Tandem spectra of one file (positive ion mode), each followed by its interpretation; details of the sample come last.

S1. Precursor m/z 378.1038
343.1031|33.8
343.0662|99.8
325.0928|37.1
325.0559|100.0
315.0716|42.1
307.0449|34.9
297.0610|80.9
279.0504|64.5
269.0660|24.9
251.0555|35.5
Composition C14H20NO11+; not identified further. (p = 1.00). Retention time: 140 s.
Peaks: 343.0662 C14H15O10+ loss of H2O + NH3; 325.0559 C14H13O9+ loss of 2 H2O + NH3; 315.0716 C13H15O9+ loss of CH5NO2; 307.0449 C14H11O8+ loss of H9NO3; 297.0610 C13H13O8+ loss of CH7NO3; 279.0504 C13H11O7+ loss of CH9NO4; 269.0660 C12H13O7+; 251.0555 C12H11O6+

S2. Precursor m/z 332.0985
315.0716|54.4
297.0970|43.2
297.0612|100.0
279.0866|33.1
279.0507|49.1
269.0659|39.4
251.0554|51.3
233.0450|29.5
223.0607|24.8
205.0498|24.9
Composition C13H18NO9+; not identified further. (p = 0.91). Retention time: 140 s.
Peaks: 315.0716 C13H15O9+ loss of NH3; 297.0612 C13H13O8+ loss of H2O + NH3; 279.0507 C13H11O7+ loss of 2 H2O + NH3; 269.0659 C12H13O7+ loss of CH5NO2; 251.0554 C12H11O6+ loss of CH7NO3; 233.0450 C12H9O5+ loss of CH9NO4; 223.0607 C11H11O5+; 205.0498 C11H9O4+

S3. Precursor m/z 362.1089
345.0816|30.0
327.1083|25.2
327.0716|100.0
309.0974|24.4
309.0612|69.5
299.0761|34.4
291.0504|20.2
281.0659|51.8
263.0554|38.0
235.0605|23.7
Composition C14H20NO10+; not identified further. (p = 1.00). Retention time: 141 s.
Peaks: 345.0816 C14H17O10+ loss of NH3; 327.0716 C14H15O9+ loss of H2O + NH3; 309.0612 C14H13O8+ loss of 2 H2O + NH3; 299.0761 C13H15O8+ loss of CH5NO2; 291.0504 C14H11O7+ loss of H9NO3; 281.0659 C13H13O7+ loss of CH7NO3; 263.0554 C13H11O6+ loss of CH9NO4; 235.0605 C12H11O5+

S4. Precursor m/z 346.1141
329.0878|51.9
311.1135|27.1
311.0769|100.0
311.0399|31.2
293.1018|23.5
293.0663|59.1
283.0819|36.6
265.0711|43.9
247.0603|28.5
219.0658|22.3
C14H20NO9+; most likely C14H16O9 as [M+NH4]+. No structure assigned. (p = 0.95). Retention time: 142 s.
Peaks: 329.0878 C14H17O9+ loss of NH3; 311.0769 C14H15O8+ loss of H2O + NH3; 293.0663 C14H13O7+ loss of 2 H2O + NH3; 283.0819 C13H15O7+ loss of CH5NO2; 265.0711 C13H13O6+ loss of CH7NO3; 247.0603 C13H11O5+ loss of CH9NO4; 219.0658 C12H11O4+

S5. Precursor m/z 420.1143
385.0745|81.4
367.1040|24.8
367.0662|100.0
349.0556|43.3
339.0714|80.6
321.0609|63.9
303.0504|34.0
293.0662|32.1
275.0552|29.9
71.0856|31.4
C16H22NO12+; most likely C16H18O12 as [M+NH4]+. No structure assigned. (p = 0.98). Retention time: 143 s.
Peaks: 367.0662 C16H15O10+ loss of 2 H2O + NH3; 349.0556 C16H13O9+ loss of H9NO3; 339.0714 C15H15O9+ loss of CH7NO3; 321.0609 C15H13O8+ loss of CH9NO4; 303.0504 C15H11O7+; 293.0662 C14H13O7+; 275.0552 C14H11O6+; 71.0856 C5H11+

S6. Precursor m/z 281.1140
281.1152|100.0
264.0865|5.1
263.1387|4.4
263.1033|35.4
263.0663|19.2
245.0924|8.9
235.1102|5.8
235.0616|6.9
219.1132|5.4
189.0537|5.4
Composition C13H17N2O5+; not identified further. (p = 1.00). Retention time: 144 s.
Peaks: 281.1152 C13H17N2O5+ precursor; 264.0865 C13H14NO5+ loss of NH3; 263.1033 C13H15N2O4+ loss of H2O; 245.0924 C13H13N2O3+ loss of 2 H2O; 235.0616 C12H11O5+ loss of CH6N2; 219.1132 C12H15N2O2+ loss of CH2O3

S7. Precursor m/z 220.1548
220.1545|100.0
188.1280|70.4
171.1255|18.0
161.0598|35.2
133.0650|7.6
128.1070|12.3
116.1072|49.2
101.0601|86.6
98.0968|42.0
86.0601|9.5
Composition C10H22NO4+; not identified further. (p = 0.99). Retention time: 145 s.
Peaks: 220.1545 C10H22NO4+ precursor; 188.1280 C9H18NO3+ loss of CH4O; 128.1070 C7H14NO+ loss of C3H8O3; 116.1072 C6H14NO+; 101.0601 C5H9O2+; 98.0968 C6H12N+; 86.0601 C4H8NO+

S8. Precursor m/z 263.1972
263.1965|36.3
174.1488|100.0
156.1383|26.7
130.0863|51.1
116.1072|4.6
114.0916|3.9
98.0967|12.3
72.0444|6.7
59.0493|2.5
C12H27N2O4+; most likely C12H26N2O4 as [M+H]+. No structure assigned. (p = 0.98). Retention time: 146 s.
Peaks: 263.1965 C12H27N2O4+ precursor; 174.1488 C9H20NO2+ loss of C3H7NO2; 156.1383 C9H18NO+; 130.0863 C6H12NO2+; 116.1072 C6H14NO+; 98.0967 C6H12N+; 72.0444 C3H6NO+

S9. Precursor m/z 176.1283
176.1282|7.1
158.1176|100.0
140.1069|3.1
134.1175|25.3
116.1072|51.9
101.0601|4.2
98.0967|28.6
C8H18NO3+; most likely C8H17NO3 as [M+H]+. No structure assigned. (p = 0.99). Retention time: 146 s.
Peaks: 176.1282 C8H18NO3+ precursor; 158.1176 C8H16NO2+ loss of H2O; 134.1175 C6H16NO2+ loss of C2H2O; 116.1072 C6H14NO+ loss of C2H4O2; 101.0601 C5H9O2+ loss of C3H9NO; 98.0967 C6H12N+ loss of C2H6O3
Candidates for C8H17NO3 [M+H]+, with the chance of each: N,N-bis(2-hydroxypropyl)acetamide, CC(=O)N(CC(C)O)CC(C)O: 0.12; something else: 0.88

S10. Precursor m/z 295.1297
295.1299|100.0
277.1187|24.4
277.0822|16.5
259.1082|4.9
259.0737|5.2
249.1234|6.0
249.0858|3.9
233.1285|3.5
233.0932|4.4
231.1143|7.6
Composition C14H19N2O5+; not identified further. (p = 1.00). Retention time: 146 s.
Peaks: 295.1299 C14H19N2O5+ precursor; 277.1187 C14H17N2O4+ loss of H2O; 259.1082 C14H15N2O3+ loss of 2 H2O; 249.1234 C13H17N2O3+ loss of CH2O2; 233.1285 C13H17N2O2+ loss of CH2O3; 233.0932 C12H13N2O3+ loss of C2H6O2; 231.1143 C13H15N2O2+ loss of CH2O2 + H2O

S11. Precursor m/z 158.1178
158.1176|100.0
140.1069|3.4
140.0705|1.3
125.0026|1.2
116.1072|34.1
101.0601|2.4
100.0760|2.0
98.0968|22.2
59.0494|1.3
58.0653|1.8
Composition C8H16NO2+; not identified further. (p = 1.00). Retention time: 147 s.
Peaks: 158.1176 C8H16NO2+ precursor; 140.1069 C8H14NO+ loss of H2O; 116.1072 C6H14NO+ loss of C2H2O; 101.0601 C5H9O2+ loss of C3H7N; 100.0760 C5H10NO+ loss of C3H6O; 98.0968 C6H12N+ loss of C2H4O2; 58.0653 C3H8N+

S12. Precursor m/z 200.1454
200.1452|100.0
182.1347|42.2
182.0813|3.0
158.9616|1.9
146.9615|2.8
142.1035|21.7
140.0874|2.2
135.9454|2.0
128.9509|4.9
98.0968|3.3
Triisopropanolamine borate, C9H18BNO3, [M+H]+, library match (level 2). SMILES CC1CN2CC(C)OB(O1)OC(C)C2. Retention time: 149 s.

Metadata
Organism listed for the study: Cyanobacteria
Mass spectrometer: Q Exactive
Preparation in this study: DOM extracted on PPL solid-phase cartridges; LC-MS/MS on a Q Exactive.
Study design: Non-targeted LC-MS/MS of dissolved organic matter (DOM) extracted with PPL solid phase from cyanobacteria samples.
Material: dissolved organic matter PPL extract
Extract: PPL solid phase extraction
Data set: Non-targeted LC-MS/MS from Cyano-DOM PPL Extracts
